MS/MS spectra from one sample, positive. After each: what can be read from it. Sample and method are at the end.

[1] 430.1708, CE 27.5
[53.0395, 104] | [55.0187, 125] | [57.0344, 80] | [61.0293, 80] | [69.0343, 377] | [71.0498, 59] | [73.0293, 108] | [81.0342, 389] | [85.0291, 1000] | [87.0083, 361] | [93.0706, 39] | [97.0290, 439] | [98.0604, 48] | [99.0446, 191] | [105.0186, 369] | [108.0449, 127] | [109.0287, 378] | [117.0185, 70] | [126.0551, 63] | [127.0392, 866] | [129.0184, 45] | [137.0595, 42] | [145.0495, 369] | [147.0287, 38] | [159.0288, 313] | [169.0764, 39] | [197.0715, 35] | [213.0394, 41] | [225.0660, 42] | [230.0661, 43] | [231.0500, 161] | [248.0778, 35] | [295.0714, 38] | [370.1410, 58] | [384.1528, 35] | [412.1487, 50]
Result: C19H28NO10+; most likely C19H24O10 as [M+NH4]+. No structure assigned.
Ranked candidates for C19H24O10 [M+NH4]+: 0.26 C=CCc1ccc(OC2OC(COC(=O)CC(=O)O)C(O)C(O)C2O)c(OC)c1; 0.74 none of these
Peak formulas, by exact mass: m/z 231.0500 C9H11O7+; m/z 230.0661 C9H12NO6+; m/z 213.0394 C9H9O6+; m/z 159.0288 C6H7O5+; m/z 145.0495 C6H9O4+; m/z 137.0595 C8H9O2+; m/z 129.0184 C5H5O4+; m/z 127.0392 C6H7O3+; m/z 117.0185 C4H5O4+; m/z 109.0287 C6H5O2+; m/z 105.0186 C3H5O4+; m/z 99.0446 C5H7O2+; m/z 97.0290 C5H5O2+; m/z 87.0083 C3H3O3+; m/z 85.0291 C4H5O2+; m/z 81.0342 C5H5O+; m/z 73.0293 C3H5O2+; m/z 71.0498 C4H7O+; m/z 69.0343 C4H5O+; m/z 61.0293 C2H5O2+; m/z 57.0344 C3H5O+; m/z 55.0187 C3H3O+; m/z 53.0395 C4H5+

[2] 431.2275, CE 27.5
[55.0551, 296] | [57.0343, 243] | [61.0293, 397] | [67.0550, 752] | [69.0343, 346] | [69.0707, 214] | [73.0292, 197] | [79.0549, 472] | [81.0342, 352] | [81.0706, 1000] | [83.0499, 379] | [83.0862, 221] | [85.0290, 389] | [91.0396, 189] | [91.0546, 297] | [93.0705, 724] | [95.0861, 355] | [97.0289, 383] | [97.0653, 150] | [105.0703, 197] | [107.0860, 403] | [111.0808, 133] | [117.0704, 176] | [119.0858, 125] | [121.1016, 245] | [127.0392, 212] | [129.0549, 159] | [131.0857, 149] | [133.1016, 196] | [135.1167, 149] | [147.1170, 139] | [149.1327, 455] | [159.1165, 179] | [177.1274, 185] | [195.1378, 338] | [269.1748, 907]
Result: Composition C21H35O9+; not identified further.
Peak formulas, by exact mass: m/z 269.1748 C15H25O4+; m/z 195.1378 C12H19O2+; m/z 177.1274 C12H17O+; m/z 159.1165 C12H15+; m/z 149.1327 C11H17+; m/z 147.1170 C11H15+; m/z 135.1167 C10H15+; m/z 133.1016 C10H13+; m/z 131.0857 C10H11+; m/z 129.0549 C6H9O3+; m/z 127.0392 C6H7O3+; m/z 121.1016 C9H13+; m/z 119.0858 C9H11+; m/z 117.0704 C9H9+; m/z 111.0808 C7H11O+; m/z 107.0860 C8H11+; m/z 105.0703 C8H9+; m/z 97.0653 C6H9O+; m/z 97.0289 C5H5O2+; m/z 95.0861 C7H11+; m/z 93.0705 C7H9+; m/z 91.0546 C7H7+; m/z 91.0396 C3H7O3+; m/z 85.0290 C4H5O2+; m/z 83.0862 C6H11+; m/z 83.0499 C5H7O+; m/z 81.0706 C6H9+; m/z 81.0342 C5H5O+; m/z 79.0549 C6H7+; m/z 73.0292 C3H5O2+; m/z 69.0707 C5H9+; m/z 69.0343 C4H5O+; m/z 67.0550 C5H7+; m/z 61.0293 C2H5O2+; m/z 57.0343 C3H5O+; m/z 55.0551 C4H7+

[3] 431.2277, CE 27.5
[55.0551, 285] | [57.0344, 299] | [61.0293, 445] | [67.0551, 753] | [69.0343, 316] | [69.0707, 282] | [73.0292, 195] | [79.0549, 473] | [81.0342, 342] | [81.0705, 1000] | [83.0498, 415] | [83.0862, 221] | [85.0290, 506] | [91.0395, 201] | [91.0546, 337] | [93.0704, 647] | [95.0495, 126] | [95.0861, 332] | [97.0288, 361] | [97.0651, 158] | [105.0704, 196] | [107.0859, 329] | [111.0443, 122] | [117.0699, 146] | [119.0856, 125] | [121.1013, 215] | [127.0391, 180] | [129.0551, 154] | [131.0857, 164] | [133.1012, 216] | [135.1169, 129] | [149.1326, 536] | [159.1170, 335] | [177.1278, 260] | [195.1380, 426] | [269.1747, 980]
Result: Composition C21H35O9+; not identified further.
Peak formulas, by exact mass: m/z 269.1747 C15H25O4+; m/z 195.1380 C12H19O2+; m/z 177.1278 C12H17O+; m/z 159.1170 C12H15+; m/z 149.1326 C11H17+; m/z 135.1169 C10H15+; m/z 133.1012 C10H13+; m/z 131.0857 C10H11+; m/z 129.0551 C6H9O3+; m/z 127.0391 C6H7O3+; m/z 121.1013 C9H13+; m/z 119.0856 C9H11+; m/z 117.0699 C9H9+; m/z 111.0443 C6H7O2+; m/z 107.0859 C8H11+; m/z 105.0704 C8H9+; m/z 97.0651 C6H9O+; m/z 97.0288 C5H5O2+; m/z 95.0861 C7H11+; m/z 95.0495 C6H7O+; m/z 93.0704 C7H9+; m/z 91.0546 C7H7+; m/z 91.0395 C3H7O3+; m/z 85.0290 C4H5O2+; m/z 83.0862 C6H11+; m/z 83.0498 C5H7O+; m/z 81.0705 C6H9+; m/z 81.0342 C5H5O+; m/z 79.0549 C6H7+; m/z 73.0292 C3H5O2+; m/z 69.0707 C5H9+; m/z 69.0343 C4H5O+; m/z 67.0551 C5H7+; m/z 61.0293 C2H5O2+; m/z 57.0344 C3H5O+; m/z 55.0551 C4H7+

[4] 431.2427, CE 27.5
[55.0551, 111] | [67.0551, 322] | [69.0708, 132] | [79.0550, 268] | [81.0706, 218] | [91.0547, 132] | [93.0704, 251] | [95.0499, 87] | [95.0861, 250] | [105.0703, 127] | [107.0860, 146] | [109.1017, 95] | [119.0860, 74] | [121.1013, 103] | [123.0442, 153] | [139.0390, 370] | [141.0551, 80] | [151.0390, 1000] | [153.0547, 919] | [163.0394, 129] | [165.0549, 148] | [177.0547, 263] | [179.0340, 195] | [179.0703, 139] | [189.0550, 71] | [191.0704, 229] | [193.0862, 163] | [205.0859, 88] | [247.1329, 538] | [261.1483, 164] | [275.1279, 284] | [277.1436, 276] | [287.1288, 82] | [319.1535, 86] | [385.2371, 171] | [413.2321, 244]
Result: Composition C25H35O6+; not identified further.
Peak formulas, by exact mass: m/z 413.2321 C25H33O5+ (loss of H2O); m/z 385.2371 C24H33O4+ (loss of CH2O2); m/z 287.1288 C17H19O4+; m/z 277.1436 C16H21O4+; m/z 275.1279 C16H19O4+; m/z 261.1483 C16H21O3+; m/z 247.1329 C15H19O3+; m/z 205.0859 C12H13O3+; m/z 193.0862 C11H13O3+; m/z 191.0704 C11H11O3+; m/z 189.0550 C11H9O3+; m/z 179.0703 C10H11O3+; m/z 179.0340 C9H7O4+; m/z 177.0547 C10H9O3+; m/z 165.0549 C9H9O3+; m/z 163.0394 C9H7O3+; m/z 153.0547 C8H9O3+; m/z 151.0390 C8H7O3+; m/z 141.0551 C7H9O3+; m/z 139.0390 C7H7O3+; m/z 123.0442 C7H7O2+; m/z 121.1013 C9H13+; m/z 119.0860 C9H11+; m/z 109.1017 C8H13+; m/z 107.0860 C8H11+; m/z 105.0703 C8H9+; m/z 95.0861 C7H11+; m/z 95.0499 C6H7O+; m/z 93.0704 C7H9+; m/z 91.0547 C7H7+; m/z 81.0706 C6H9+; m/z 79.0550 C6H7+; m/z 69.0708 C5H9+; m/z 67.0551 C5H7+; m/z 55.0551 C4H7+

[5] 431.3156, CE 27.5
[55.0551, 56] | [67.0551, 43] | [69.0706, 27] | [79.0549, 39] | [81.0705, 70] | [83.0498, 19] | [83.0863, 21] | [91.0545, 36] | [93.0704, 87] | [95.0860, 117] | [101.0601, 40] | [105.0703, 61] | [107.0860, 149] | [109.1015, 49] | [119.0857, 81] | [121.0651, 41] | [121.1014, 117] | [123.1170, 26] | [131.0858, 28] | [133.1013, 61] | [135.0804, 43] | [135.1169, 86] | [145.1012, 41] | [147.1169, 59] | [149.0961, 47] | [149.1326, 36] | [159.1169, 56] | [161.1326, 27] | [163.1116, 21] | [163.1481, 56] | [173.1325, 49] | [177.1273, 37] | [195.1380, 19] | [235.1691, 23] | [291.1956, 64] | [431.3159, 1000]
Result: C27H43O4+; most likely C27H42O4 as [M+H]+. No structure assigned.
Ranked candidates for C27H42O4 [M+H]+: 0.46 Eichlerialactone, C=C(C)C1CCC2(C)C(CCC3C(C4(C)CCC(=O)O4)CCC32C)C1(C)CCC(=O)O; 0.07 CC=C1C(=O)C2(C)C(CCC3(C)C(C(C)CCC(=O)O)CCC32)C2(C)CCC(O)CC12; 0.03 C=C(C)C1CCC2C3(C)CCC(C(C)CCC(=O)O)C3(C)CCC23CC13CCC(=O)O (in silico); 0.44 none of these
Peak formulas, by exact mass: m/z 431.3159 C27H43O4+ precursor; m/z 291.1956 C18H27O3+; m/z 235.1691 C15H23O2+; m/z 195.1380 C12H19O2+; m/z 177.1273 C12H17O+; m/z 173.1325 C13H17+; m/z 163.1481 C12H19+; m/z 163.1116 C11H15O+; m/z 161.1326 C12H17+; m/z 159.1169 C12H15+; m/z 149.1326 C11H17+; m/z 149.0961 C10H13O+; m/z 147.1169 C11H15+; m/z 145.1012 C11H13+; m/z 135.1169 C10H15+; m/z 135.0804 C9H11O+; m/z 133.1013 C10H13+; m/z 131.0858 C10H11+; m/z 123.1170 C9H15+; m/z 121.1014 C9H13+; m/z 121.0651 C8H9O+; m/z 119.0857 C9H11+; m/z 109.1015 C8H13+; m/z 107.0860 C8H11+; m/z 105.0703 C8H9+; m/z 101.0601 C5H9O2+; m/z 95.0860 C7H11+; m/z 93.0704 C7H9+; m/z 91.0545 C7H7+; m/z 83.0863 C6H11+; m/z 83.0498 C5H7O+; m/z 81.0705 C6H9+; m/z 79.0549 C6H7+; m/z 69.0706 C5H9+; m/z 67.0551 C5H7+; m/z 55.0551 C4H7+

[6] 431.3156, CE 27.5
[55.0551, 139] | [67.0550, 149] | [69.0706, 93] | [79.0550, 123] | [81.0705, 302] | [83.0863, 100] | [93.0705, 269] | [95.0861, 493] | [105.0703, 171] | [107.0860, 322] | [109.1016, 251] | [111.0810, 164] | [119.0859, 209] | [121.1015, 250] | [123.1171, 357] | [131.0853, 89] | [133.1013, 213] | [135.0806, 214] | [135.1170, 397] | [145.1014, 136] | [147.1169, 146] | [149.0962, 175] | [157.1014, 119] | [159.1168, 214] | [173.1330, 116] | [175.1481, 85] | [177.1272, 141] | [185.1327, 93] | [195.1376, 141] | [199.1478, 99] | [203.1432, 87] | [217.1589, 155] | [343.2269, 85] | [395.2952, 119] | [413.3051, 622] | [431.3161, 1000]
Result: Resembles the [M+H-H2O]+ spectrum of ChenoDeoxyCholic acid (CC(CCC(=O)O)C1CCC2C3C(O)CC4CC(O)CCC4(C)C3CCC12C, m/z 375.2894); the precursor differs by +C3H4O. (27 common, 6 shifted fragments) That gives C27H43O4+. The link is tentative.
Peak formulas, by exact mass: m/z 431.3161 C27H43O4+ precursor; m/z 413.3051 C27H41O3+ (loss of H2O); m/z 395.2952 C27H39O2+ (loss of 2 H2O); m/z 217.1589 C15H21O+; m/z 203.1432 C14H19O+; m/z 195.1376 C12H19O2+; m/z 177.1272 C12H17O+; m/z 175.1481 C13H19+; m/z 173.1330 C13H17+; m/z 159.1168 C12H15+; m/z 157.1014 C12H13+; m/z 149.0962 C10H13O+; m/z 147.1169 C11H15+; m/z 145.1014 C11H13+; m/z 135.1170 C10H15+; m/z 135.0806 C9H11O+; m/z 133.1013 C10H13+; m/z 131.0853 C10H11+; m/z 123.1171 C9H15+; m/z 121.1015 C9H13+; m/z 119.0859 C9H11+; m/z 111.0810 C7H11O+; m/z 109.1016 C8H13+; m/z 107.0860 C8H11+; m/z 105.0703 C8H9+; m/z 95.0861 C7H11+; m/z 93.0705 C7H9+; m/z 83.0863 C6H11+; m/z 81.0705 C6H9+; m/z 79.0550 C6H7+; m/z 69.0706 C5H9+; m/z 67.0550 C5H7+; m/z 55.0551 C4H7+

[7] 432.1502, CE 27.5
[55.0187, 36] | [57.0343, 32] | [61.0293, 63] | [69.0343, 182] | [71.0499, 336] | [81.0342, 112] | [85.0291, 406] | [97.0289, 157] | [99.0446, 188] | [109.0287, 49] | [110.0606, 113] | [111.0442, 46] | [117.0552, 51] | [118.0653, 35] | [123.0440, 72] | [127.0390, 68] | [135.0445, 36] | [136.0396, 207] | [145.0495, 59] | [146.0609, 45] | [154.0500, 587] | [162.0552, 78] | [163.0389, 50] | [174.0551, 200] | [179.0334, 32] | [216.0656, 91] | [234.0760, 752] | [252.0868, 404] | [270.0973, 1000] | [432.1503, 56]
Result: Composition C18H26NO11+; not identified further.
Peak formulas, by exact mass: m/z 432.1503 C18H26NO11+ precursor; m/z 270.0973 C12H16NO6+; m/z 252.0868 C12H14NO5+; m/z 234.0760 C12H12NO4+; m/z 216.0656 C12H10NO3+; m/z 174.0551 C10H8NO2+; m/z 163.0389 C9H7O3+; m/z 162.0552 C9H8NO2+; m/z 154.0500 C7H8NO3+; m/z 146.0609 C9H8NO+; m/z 145.0495 C6H9O4+; m/z 136.0396 C7H6NO2+; m/z 127.0390 C6H7O3+; m/z 123.0440 C7H7O2+; m/z 117.0552 C5H9O3+; m/z 111.0442 C6H7O2+; m/z 110.0606 C6H8NO+; m/z 109.0287 C6H5O2+; m/z 99.0446 C5H7O2+; m/z 97.0289 C5H5O2+; m/z 85.0291 C4H5O2+; m/z 81.0342 C5H5O+; m/z 71.0499 C4H7O+; m/z 69.0343 C4H5O+; m/z 61.0293 C2H5O2+

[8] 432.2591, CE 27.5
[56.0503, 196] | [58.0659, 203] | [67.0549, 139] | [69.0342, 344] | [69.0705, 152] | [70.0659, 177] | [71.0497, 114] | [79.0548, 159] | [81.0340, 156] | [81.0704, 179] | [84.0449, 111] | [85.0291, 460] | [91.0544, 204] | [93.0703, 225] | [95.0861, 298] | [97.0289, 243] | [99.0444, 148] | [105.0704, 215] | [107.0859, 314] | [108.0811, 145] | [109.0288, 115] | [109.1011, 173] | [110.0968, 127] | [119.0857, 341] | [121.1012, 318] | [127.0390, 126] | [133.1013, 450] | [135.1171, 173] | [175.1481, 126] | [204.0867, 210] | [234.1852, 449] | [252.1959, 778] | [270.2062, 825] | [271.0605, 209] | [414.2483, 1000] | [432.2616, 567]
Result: C21H38NO8+; most likely C21H37NO8 as [M+H]+. No structure assigned.
Peak formulas, by exact mass: m/z 432.2616 C21H38NO8+ precursor; m/z 414.2483 C21H36NO7+ (loss of H2O); m/z 270.2062 C15H28NO3+; m/z 252.1959 C15H26NO2+; m/z 234.1852 C15H24NO+; m/z 204.0867 C8H14NO5+; m/z 175.1481 C13H19+; m/z 135.1171 C10H15+; m/z 133.1013 C10H13+; m/z 127.0390 C6H7O3+; m/z 121.1012 C9H13+; m/z 119.0857 C9H11+; m/z 110.0968 C7H12N+; m/z 109.1011 C8H13+; m/z 109.0288 C6H5O2+; m/z 108.0811 C7H10N+; m/z 107.0859 C8H11+; m/z 105.0704 C8H9+; m/z 99.0444 C5H7O2+; m/z 97.0289 C5H5O2+; m/z 95.0861 C7H11+; m/z 93.0703 C7H9+; m/z 91.0544 C7H7+; m/z 85.0291 C4H5O2+; m/z 84.0449 C4H6NO+; m/z 81.0704 C6H9+; m/z 81.0340 C5H5O+; m/z 79.0548 C6H7+; m/z 71.0497 C4H7O+; m/z 70.0659 C4H8N+; m/z 69.0705 C5H9+; m/z 69.0342 C4H5O+; m/z 67.0549 C5H7+; m/z 58.0659 C3H8N+; m/z 56.0503 C3H6N+

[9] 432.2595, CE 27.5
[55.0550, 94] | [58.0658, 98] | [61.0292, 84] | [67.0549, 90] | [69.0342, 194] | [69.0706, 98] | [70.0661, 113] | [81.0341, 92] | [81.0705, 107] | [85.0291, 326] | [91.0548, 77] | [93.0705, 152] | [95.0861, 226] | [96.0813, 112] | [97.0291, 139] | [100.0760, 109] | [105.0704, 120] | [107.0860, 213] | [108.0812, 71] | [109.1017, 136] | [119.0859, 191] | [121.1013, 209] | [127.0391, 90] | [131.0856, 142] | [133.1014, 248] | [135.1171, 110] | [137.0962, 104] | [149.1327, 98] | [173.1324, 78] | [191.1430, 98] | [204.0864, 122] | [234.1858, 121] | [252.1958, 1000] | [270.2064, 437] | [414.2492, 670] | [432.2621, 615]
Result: C21H38NO8+; most likely C21H37NO8 as [M+H]+. No structure assigned.
Peak formulas, by exact mass: m/z 432.2621 C21H38NO8+ precursor; m/z 414.2492 C21H36NO7+ (loss of H2O); m/z 270.2064 C15H28NO3+; m/z 252.1958 C15H26NO2+; m/z 234.1858 C15H24NO+; m/z 204.0864 C8H14NO5+; m/z 191.1430 C13H19O+; m/z 173.1324 C13H17+; m/z 149.1327 C11H17+; m/z 137.0962 C9H13O+; m/z 135.1171 C10H15+; m/z 133.1014 C10H13+; m/z 131.0856 C10H11+; m/z 127.0391 C6H7O3+; m/z 121.1013 C9H13+; m/z 119.0859 C9H11+; m/z 109.1017 C8H13+; m/z 108.0812 C7H10N+; m/z 107.0860 C8H11+; m/z 105.0704 C8H9+; m/z 100.0760 C5H10NO+; m/z 97.0291 C5H5O2+; m/z 96.0813 C6H10N+; m/z 95.0861 C7H11+; m/z 93.0705 C7H9+; m/z 91.0548 C7H7+; m/z 85.0291 C4H5O2+; m/z 81.0705 C6H9+; m/z 81.0341 C5H5O+; m/z 70.0661 C4H8N+; m/z 69.0706 C5H9+; m/z 69.0342 C4H5O+; m/z 67.0549 C5H7+; m/z 61.0292 C2H5O2+; m/z 58.0658 C3H8N+; m/z 55.0550 C4H7+

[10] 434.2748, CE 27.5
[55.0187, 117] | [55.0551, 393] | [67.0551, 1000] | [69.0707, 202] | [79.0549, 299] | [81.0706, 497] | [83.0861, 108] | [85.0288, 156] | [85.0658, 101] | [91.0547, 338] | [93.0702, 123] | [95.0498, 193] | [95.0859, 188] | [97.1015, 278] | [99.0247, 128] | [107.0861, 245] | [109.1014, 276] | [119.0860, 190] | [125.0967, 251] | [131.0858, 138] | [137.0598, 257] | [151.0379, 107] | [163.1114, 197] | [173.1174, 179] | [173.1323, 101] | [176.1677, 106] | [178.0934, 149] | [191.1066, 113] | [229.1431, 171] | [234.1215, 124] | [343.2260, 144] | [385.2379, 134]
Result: C21H40NO8+; most likely C21H36O8 as [M+NH4]+. No structure assigned.
Peak formulas, by exact mass: m/z 229.1431 C12H21O4+; m/z 191.1066 C12H15O2+; m/z 173.1323 C13H17+; m/z 173.1174 C9H17O3+; m/z 163.1114 C11H15O+; m/z 137.0598 C8H9O2+; m/z 131.0858 C10H11+; m/z 125.0967 C8H13O+; m/z 119.0860 C9H11+; m/z 109.1014 C8H13+; m/z 107.0861 C8H11+; m/z 97.1015 C7H13+; m/z 95.0859 C7H11+; m/z 95.0498 C6H7O+; m/z 93.0702 C7H9+; m/z 91.0547 C7H7+; m/z 85.0658 C5H9O+; m/z 85.0288 C4H5O2+; m/z 83.0861 C6H11+; m/z 81.0706 C6H9+; m/z 79.0549 C6H7+; m/z 69.0707 C5H9+; m/z 67.0551 C5H7+; m/z 55.0551 C4H7+; m/z 55.0187 C3H3O+

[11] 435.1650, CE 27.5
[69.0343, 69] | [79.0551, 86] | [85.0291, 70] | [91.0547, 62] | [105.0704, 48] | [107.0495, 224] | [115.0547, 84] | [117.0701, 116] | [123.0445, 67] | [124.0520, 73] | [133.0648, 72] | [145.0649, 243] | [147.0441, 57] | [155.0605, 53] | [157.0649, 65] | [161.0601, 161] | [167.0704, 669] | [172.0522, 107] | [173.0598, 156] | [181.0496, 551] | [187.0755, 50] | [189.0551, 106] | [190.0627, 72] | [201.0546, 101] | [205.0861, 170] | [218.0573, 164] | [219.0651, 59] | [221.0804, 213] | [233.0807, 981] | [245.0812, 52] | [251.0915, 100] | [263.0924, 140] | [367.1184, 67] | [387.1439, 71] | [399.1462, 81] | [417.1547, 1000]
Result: C22H27O9+; most likely C22H26O9 as [M+H]+. No structure assigned.
Ranked candidates for C22H26O9 [M+H]+: 0.45 Ciwujiatone, COc1cc(C(=O)C2COC(c3cc(OC)c(O)c(OC)c3)C2CO)cc(OC)c1O; 0.03 COc1cc(C2OCC3C2COC3(O)c2cc(OC)c(O)c(OC)c2)cc(OC)c1O (in silico); 0.52 none of these
Peak formulas, by exact mass: m/z 417.1547 C22H25O8+ (loss of H2O); m/z 387.1439 C21H23O7+ (loss of CH4O2); m/z 367.1184 C21H19O6+ (loss of CH8O3); m/z 263.0924 C14H15O5+; m/z 251.0915 C13H15O5+; m/z 245.0812 C14H13O4+; m/z 233.0807 C13H13O4+; m/z 221.0804 C12H13O4+; m/z 219.0651 C12H11O4+; m/z 218.0573 C12H10O4+•; m/z 205.0861 C12H13O3+; m/z 201.0546 C12H9O3+; m/z 189.0551 C11H9O3+; m/z 187.0755 C12H11O2+; m/z 181.0496 C9H9O4+; m/z 173.0598 C11H9O2+; m/z 172.0522 C11H8O2+•; m/z 167.0704 C9H11O3+; m/z 161.0601 C10H9O2+; m/z 157.0649 C11H9O+; m/z 147.0441 C9H7O2+; m/z 145.0649 C10H9O+; m/z 133.0648 C9H9O+; m/z 123.0445 C7H7O2+; m/z 117.0701 C9H9+; m/z 115.0547 C9H7+; m/z 107.0495 C7H7O+; m/z 105.0704 C8H9+; m/z 91.0547 C7H7+; m/z 85.0291 C4H5O2+; m/z 79.0551 C6H7+; m/z 69.0343 C4H5O+

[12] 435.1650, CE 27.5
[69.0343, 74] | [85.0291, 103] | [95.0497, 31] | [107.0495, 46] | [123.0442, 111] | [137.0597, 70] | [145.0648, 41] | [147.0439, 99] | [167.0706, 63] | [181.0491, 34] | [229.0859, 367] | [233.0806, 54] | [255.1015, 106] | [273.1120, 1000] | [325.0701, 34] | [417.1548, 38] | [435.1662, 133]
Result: Composition C22H27O9+; not identified further.
Peak formulas, by exact mass: m/z 435.1662 C22H27O9+ precursor; m/z 273.1120 C16H17O4+; m/z 255.1015 C16H15O3+; m/z 233.0806 C13H13O4+; m/z 229.0859 C14H13O3+; m/z 167.0706 C9H11O3+; m/z 147.0439 C9H7O2+; m/z 145.0648 C10H9O+; m/z 137.0597 C8H9O2+; m/z 123.0442 C7H7O2+; m/z 107.0495 C7H7O+; m/z 85.0291 C4H5O2+; m/z 69.0343 C4H5O+

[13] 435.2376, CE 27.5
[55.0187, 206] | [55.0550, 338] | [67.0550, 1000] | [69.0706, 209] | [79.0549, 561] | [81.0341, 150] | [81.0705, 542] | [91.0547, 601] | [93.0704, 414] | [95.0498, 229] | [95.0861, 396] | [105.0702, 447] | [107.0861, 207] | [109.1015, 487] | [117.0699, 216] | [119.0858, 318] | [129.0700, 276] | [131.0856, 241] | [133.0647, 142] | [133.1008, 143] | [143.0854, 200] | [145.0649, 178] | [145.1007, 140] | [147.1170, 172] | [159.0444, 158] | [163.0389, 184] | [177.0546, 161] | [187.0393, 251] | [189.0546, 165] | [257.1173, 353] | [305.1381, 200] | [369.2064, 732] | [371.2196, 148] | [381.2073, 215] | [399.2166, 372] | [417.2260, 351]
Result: Composition C24H35O7+; not identified further.
Peak formulas, by exact mass: m/z 399.2166 C24H31O5+ (loss of 2 H2O); m/z 381.2073 C24H29O4+ (loss of 3 H2O); m/z 369.2064 C23H29O4+ (loss of CH6O3); m/z 305.1381 C17H21O5+; m/z 257.1173 C16H17O3+; m/z 189.0546 C11H9O3+; m/z 187.0393 C11H7O3+; m/z 177.0546 C10H9O3+; m/z 163.0389 C9H7O3+; m/z 159.0444 C10H7O2+; m/z 147.1170 C11H15+; m/z 145.1007 C11H13+; m/z 145.0649 C10H9O+; m/z 143.0854 C11H11+; m/z 133.1008 C10H13+; m/z 133.0647 C9H9O+; m/z 131.0856 C10H11+; m/z 129.0700 C10H9+; m/z 119.0858 C9H11+; m/z 117.0699 C9H9+; m/z 109.1015 C8H13+; m/z 107.0861 C8H11+; m/z 105.0702 C8H9+; m/z 95.0861 C7H11+; m/z 95.0498 C6H7O+; m/z 93.0704 C7H9+; m/z 91.0547 C7H7+; m/z 81.0705 C6H9+; m/z 81.0341 C5H5O+; m/z 79.0549 C6H7+; m/z 69.0706 C5H9+; m/z 67.0550 C5H7+; m/z 55.0550 C4H7+; m/z 55.0187 C3H3O+

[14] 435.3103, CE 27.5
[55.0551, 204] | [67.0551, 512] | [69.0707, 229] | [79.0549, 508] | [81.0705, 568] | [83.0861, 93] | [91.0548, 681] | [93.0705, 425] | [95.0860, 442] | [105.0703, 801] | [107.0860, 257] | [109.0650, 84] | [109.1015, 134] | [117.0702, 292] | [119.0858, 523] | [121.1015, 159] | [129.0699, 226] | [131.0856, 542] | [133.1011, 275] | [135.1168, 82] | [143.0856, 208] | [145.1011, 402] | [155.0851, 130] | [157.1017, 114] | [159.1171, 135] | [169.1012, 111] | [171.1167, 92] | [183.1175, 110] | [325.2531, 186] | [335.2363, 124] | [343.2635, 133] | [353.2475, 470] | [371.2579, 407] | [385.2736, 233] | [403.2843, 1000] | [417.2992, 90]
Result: Composition C26H43O5+; not identified further.
Peak formulas, by exact mass: m/z 403.2843 C25H39O4+ (loss of CH4O); m/z 385.2736 C25H37O3+ (loss of CH6O2); m/z 371.2579 C24H35O3+ (loss of C2H8O2); m/z 353.2475 C24H33O2+ (loss of C2H10O3); m/z 343.2635 C23H35O2+ (loss of C3H8O3); m/z 325.2531 C23H33O+; m/z 183.1175 C14H15+; m/z 171.1167 C13H15+; m/z 169.1012 C13H13+; m/z 159.1171 C12H15+; m/z 157.1017 C12H13+; m/z 155.0851 C12H11+; m/z 145.1011 C11H13+; m/z 143.0856 C11H11+; m/z 135.1168 C10H15+; m/z 133.1011 C10H13+; m/z 131.0856 C10H11+; m/z 129.0699 C10H9+; m/z 121.1015 C9H13+; m/z 119.0858 C9H11+; m/z 117.0702 C9H9+; m/z 109.1015 C8H13+; m/z 109.0650 C7H9O+; m/z 107.0860 C8H11+; m/z 105.0703 C8H9+; m/z 95.0860 C7H11+; m/z 93.0705 C7H9+; m/z 91.0548 C7H7+; m/z 83.0861 C6H11+; m/z 81.0705 C6H9+; m/z 79.0549 C6H7+; m/z 69.0707 C5H9+; m/z 67.0551 C5H7+; m/z 55.0551 C4H7+

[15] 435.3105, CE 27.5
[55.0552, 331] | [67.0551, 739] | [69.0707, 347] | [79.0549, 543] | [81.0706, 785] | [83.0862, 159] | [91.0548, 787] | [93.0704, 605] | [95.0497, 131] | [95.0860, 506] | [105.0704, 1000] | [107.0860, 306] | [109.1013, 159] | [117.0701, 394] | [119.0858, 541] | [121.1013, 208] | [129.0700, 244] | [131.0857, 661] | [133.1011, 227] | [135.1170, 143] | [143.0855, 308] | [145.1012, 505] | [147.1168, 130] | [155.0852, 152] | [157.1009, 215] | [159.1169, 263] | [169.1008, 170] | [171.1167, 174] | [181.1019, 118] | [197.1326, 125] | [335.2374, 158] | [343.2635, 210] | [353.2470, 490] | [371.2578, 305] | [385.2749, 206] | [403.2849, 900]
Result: Composition C26H43O5+; not identified further.
Peak formulas, by exact mass: m/z 403.2849 C25H39O4+ (loss of CH4O); m/z 385.2749 C25H37O3+ (loss of CH6O2); m/z 371.2578 C24H35O3+ (loss of C2H8O2); m/z 343.2635 C23H35O2+ (loss of C3H8O3); m/z 335.2374 C24H31O+; m/z 197.1326 C15H17+; m/z 181.1019 C14H13+; m/z 171.1167 C13H15+; m/z 169.1008 C13H13+; m/z 159.1169 C12H15+; m/z 157.1009 C12H13+; m/z 155.0852 C12H11+; m/z 147.1168 C11H15+; m/z 145.1012 C11H13+; m/z 143.0855 C11H11+; m/z 135.1170 C10H15+; m/z 133.1011 C10H13+; m/z 131.0857 C10H11+; m/z 129.0700 C10H9+; m/z 121.1013 C9H13+; m/z 119.0858 C9H11+; m/z 117.0701 C9H9+; m/z 109.1013 C8H13+; m/z 107.0860 C8H11+; m/z 105.0704 C8H9+; m/z 95.0860 C7H11+; m/z 95.0497 C6H7O+; m/z 93.0704 C7H9+; m/z 91.0548 C7H7+; m/z 83.0862 C6H11+; m/z 81.0706 C6H9+; m/z 79.0549 C6H7+; m/z 69.0707 C5H9+; m/z 67.0551 C5H7+; m/z 55.0552 C4H7+

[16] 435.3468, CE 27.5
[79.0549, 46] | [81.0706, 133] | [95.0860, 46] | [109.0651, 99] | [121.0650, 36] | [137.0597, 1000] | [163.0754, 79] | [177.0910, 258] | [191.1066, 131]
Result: Best ion formula, uncertain: C27H47O4+.
Peak formulas, by exact mass: m/z 191.1066 C12H15O2+; m/z 177.0910 C11H13O2+; m/z 163.0754 C10H11O2+; m/z 137.0597 C8H9O2+; m/z 109.0651 C7H9O+; m/z 95.0860 C7H11+; m/z 81.0706 C6H9+; m/z 79.0549 C6H7+

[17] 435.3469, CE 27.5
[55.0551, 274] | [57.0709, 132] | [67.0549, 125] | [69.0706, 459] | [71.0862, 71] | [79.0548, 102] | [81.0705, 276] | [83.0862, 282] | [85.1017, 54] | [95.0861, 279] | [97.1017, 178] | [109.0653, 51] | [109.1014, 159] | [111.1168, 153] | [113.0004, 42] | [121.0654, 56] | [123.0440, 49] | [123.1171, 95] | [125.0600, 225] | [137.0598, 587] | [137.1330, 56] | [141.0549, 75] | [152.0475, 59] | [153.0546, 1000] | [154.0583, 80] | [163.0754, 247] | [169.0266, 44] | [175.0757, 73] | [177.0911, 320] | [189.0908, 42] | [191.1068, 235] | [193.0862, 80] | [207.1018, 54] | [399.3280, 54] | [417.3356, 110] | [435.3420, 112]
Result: Composition C27H47O4+; not identified further.
Peak formulas, by exact mass: m/z 207.1018 C12H15O3+; m/z 193.0862 C11H13O3+; m/z 191.1068 C12H15O2+; m/z 189.0908 C12H13O2+; m/z 177.0911 C11H13O2+; m/z 175.0757 C11H11O2+; m/z 163.0754 C10H11O2+; m/z 153.0546 C8H9O3+; m/z 141.0549 C7H9O3+; m/z 137.1330 C10H17+; m/z 137.0598 C8H9O2+; m/z 125.0600 C7H9O2+; m/z 123.1171 C9H15+; m/z 123.0440 C7H7O2+; m/z 121.0654 C8H9O+; m/z 111.1168 C8H15+; m/z 109.1014 C8H13+; m/z 109.0653 C7H9O+; m/z 97.1017 C7H13+; m/z 95.0861 C7H11+; m/z 85.1017 C6H13+; m/z 83.0862 C6H11+; m/z 81.0705 C6H9+; m/z 79.0548 C6H7+; m/z 71.0862 C5H11+; m/z 69.0706 C5H9+; m/z 67.0549 C5H7+; m/z 57.0709 C4H9+; m/z 55.0551 C4H7+

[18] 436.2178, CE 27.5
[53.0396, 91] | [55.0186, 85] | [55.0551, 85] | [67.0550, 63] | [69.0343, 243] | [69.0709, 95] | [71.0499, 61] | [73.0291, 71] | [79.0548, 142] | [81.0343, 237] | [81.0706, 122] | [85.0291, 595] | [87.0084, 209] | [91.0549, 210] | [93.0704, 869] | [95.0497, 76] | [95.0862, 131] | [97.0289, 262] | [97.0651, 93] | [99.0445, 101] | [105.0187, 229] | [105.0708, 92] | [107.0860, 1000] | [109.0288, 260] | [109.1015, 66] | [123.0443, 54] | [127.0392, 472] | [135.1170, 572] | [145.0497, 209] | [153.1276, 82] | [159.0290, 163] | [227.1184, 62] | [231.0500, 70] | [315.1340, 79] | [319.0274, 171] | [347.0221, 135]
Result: C19H34NO10+; most likely C19H30O10 as [M+NH4]+. No structure assigned.
Ranked candidates for C19H30O10 [M+NH4]+: 0.11 CC(C)C1=CC(OC2OC(COC(=O)CC(=O)O)C(O)C(O)C2O)C(C)(O)CC1; 0.04 CC(C)C1=C(OC2OC(COC(=O)CC(=O)O)C(O)C(O)C2O)CC(C)(O)CC1; 0.85 none of these
Peak formulas, by exact mass: m/z 231.0500 C9H11O7+; m/z 159.0290 C6H7O5+; m/z 153.1276 C10H17O+; m/z 145.0497 C6H9O4+; m/z 135.1170 C10H15+; m/z 127.0392 C6H7O3+; m/z 123.0443 C7H7O2+; m/z 109.1015 C8H13+; m/z 109.0288 C6H5O2+; m/z 107.0860 C8H11+; m/z 105.0708 C8H9+; m/z 105.0187 C3H5O4+; m/z 99.0445 C5H7O2+; m/z 97.0651 C6H9O+; m/z 97.0289 C5H5O2+; m/z 95.0862 C7H11+; m/z 95.0497 C6H7O+; m/z 93.0704 C7H9+; m/z 91.0549 C7H7+; m/z 87.0084 C3H3O3+; m/z 85.0291 C4H5O2+; m/z 81.0706 C6H9+; m/z 81.0343 C5H5O+; m/z 79.0548 C6H7+; m/z 73.0291 C3H5O2+; m/z 71.0499 C4H7O+; m/z 69.0709 C5H9+; m/z 69.0343 C4H5O+; m/z 67.0550 C5H7+; m/z 55.0551 C4H7+; m/z 55.0186 C3H3O+; m/z 53.0396 C4H5+

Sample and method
Species named by the depositors: Artocarpus heterophyllus
Instrument: Q Exactive
Title: Reference metabolome of Artocarpus heterophyllus, several tissues, redundant spectra removed
